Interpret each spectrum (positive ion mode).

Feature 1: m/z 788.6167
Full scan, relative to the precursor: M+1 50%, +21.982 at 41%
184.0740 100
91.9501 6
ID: PC 36:1, C44H86NO8P, [M+H]+; phosphatidylcholine by its class-specific fragments. Retention 19.2 min. Energy setting: 27.5.

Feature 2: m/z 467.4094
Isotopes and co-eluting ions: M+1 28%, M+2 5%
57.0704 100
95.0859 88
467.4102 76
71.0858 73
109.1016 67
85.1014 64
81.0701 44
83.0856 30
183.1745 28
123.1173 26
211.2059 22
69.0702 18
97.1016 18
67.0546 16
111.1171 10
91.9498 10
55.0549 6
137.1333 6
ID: Ion formula probably C29H55O4+. Retention 19.1 min. Energy setting: 27.5.

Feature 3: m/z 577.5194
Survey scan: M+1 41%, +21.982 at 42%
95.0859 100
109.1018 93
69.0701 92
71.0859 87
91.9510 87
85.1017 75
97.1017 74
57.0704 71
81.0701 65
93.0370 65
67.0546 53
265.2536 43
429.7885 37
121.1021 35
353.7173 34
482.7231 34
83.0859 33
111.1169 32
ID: The ion is C37H69O4+. Retention 19.2 min. Energy setting: 27.5.

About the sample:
Organism or sample type: Mus musculus
Instrument: Thermo Q Exactive Orbitrap
Material: blood plasma
Treatment: vehicle
Medium: linoleic acid-enriched diet
Run details: chromatography: Reversed phase; Thermo Acclaim C30 (150 x 2.1mm,3um); diet: LA
Title: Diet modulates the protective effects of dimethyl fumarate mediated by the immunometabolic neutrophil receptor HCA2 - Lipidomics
